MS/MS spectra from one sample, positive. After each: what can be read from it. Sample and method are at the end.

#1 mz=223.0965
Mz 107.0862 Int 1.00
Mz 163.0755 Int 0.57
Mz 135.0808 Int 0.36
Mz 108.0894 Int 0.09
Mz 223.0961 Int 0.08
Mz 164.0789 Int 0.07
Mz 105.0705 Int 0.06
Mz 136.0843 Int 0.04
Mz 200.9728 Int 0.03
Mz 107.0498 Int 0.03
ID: Ion C12H15O4+, likely [M+H]+ of C12H14O4; structure open. Confidence 0.86. Retention 464 s.

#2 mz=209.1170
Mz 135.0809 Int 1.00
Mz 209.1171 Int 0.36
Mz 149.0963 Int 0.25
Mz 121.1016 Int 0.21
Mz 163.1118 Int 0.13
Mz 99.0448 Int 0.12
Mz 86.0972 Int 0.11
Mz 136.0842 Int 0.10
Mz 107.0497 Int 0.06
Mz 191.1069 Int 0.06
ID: Precursor ion composition C12H17O3+; no structure assigned. Retention 465 s.

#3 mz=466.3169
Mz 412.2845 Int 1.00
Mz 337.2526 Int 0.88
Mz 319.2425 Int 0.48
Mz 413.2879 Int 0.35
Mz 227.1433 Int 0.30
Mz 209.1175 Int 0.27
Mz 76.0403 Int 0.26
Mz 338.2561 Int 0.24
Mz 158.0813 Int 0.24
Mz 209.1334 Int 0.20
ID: C26H43NO6, [M+H]+: glycocholic acid or an isomer (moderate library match). CC(CCC(=O)NCC(=O)O)C1CCC2C3C(O)CC4CC(O)CCC4(C)C3CC(O)C12C. Belongs to Lipids and lipid-like molecules / Steroids and steroid derivatives. Retention 469 s.

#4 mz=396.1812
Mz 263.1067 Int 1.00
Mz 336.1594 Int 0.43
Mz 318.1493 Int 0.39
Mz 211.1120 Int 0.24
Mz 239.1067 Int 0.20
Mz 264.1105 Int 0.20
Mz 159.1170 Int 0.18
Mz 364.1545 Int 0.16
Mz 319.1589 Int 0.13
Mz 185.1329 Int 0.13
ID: The ion is C23H26NO5+. Confidence 0.98. Retention 471 s.

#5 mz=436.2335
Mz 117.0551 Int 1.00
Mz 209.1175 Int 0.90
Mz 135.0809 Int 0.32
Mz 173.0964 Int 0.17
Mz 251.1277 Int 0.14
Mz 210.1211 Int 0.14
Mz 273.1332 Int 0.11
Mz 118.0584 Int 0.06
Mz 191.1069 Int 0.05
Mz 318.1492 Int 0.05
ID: Ion C23H34NO7+, likely [M+NH4]+ of C23H30O7; structure open. Class: Benzene and substituted derivatives. Confidence 0.96. Retention 471 s.
Chance of each structure for C23H30O7 [M+NH4]+: CC(=O)OCC(O)COc1ccc(C(C)(C)c2ccc(OCC(O)CO)cc2)cc1 (in silico): 0.20; CC(=O)OC(CO)COc1ccc(C(C)(C)c2ccc(OCC(O)CO)cc2)cc1 (in silico): 0.04; other: 0.76

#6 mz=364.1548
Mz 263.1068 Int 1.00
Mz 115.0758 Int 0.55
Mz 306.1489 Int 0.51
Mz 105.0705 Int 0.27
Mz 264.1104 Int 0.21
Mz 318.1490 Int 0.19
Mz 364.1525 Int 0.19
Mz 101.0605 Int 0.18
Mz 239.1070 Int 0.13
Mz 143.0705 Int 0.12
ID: The ion is C22H22NO4+. Confidence 0.96. Retention 471 s.

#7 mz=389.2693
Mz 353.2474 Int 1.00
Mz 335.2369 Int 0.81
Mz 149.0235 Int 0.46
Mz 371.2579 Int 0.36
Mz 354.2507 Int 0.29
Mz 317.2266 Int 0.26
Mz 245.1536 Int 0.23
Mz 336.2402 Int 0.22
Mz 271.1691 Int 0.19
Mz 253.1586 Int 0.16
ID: The ion is C24H37O4+. Class: Steroids and steroid derivatives. Confidence 1.00. Retention 473 s.

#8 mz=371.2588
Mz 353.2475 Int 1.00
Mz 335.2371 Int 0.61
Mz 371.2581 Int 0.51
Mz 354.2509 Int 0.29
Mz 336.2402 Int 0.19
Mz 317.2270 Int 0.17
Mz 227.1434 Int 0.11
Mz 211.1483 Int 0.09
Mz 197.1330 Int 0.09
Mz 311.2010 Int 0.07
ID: Level 3: related to the [M+H-H2O]+ ion of 12-Ketolithocholic acid, CC(CCC(=O)O)C1CCC2C3CCC4CC(O)CCC4(C)C3CC(=O)C12C, with -H2 (-2.0157 Da). Ion formula C24H35O3+. The formula is firmer than the structure. May be an in-source fragment of scan 7. Retention 474 s.

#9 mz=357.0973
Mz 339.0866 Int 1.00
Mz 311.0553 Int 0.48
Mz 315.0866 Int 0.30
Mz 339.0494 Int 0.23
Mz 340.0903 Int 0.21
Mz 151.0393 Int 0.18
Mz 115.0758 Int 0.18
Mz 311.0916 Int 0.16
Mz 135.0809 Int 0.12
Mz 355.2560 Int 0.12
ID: Best ion formula, uncertain: C19H17O7+. Confidence 0.77. Retention 474 s.

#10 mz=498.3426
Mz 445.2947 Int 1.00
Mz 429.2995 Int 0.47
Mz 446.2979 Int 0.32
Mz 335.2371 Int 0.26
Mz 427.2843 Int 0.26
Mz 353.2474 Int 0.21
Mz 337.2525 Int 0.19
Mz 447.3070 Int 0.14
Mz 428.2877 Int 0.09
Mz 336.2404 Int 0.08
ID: Ion C27H48NO7+, likely [M+NH4]+ of C27H44O7; structure open. Class: Steroids and steroid derivatives. Confidence 0.91. Retention 475 s.
Chance of each structure for C27H44O7 [M+NH4]+: CC(CCC(=O)OCC(O)CO)C1CCC2C3C(=O)CC4CC(O)CCC4(C)C3CC(O)C12C (in silico): 0.20; other: 0.80

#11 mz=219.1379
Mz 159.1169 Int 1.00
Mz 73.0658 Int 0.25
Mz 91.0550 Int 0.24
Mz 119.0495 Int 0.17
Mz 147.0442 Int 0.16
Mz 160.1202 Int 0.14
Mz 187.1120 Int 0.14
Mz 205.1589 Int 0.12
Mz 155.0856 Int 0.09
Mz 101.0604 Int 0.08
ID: The ion is C14H19O2+. Confidence 1.00. Retention 477 s.

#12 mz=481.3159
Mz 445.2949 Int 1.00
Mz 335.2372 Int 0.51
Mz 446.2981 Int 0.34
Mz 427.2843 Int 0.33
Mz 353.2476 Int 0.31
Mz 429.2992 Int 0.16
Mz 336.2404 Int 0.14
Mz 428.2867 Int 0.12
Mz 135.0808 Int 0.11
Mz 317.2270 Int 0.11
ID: Ion C27H45O7+, likely [M+H]+ of C27H44O7; structure open. Class: Steroids and steroid derivatives. Confidence 0.98. Retention 477 s.

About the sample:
Organism: Fusarium fujikuroi
Acquired on: Q Exactive
Sample metadata: medium: low-nitrogen ICI medium (6 mM NH4NO3); material: culture extract; treatment: conditioned medium of R. solanacearum ΔrmyA mutant (no ralsolamycin)
Dataset: Fusarium
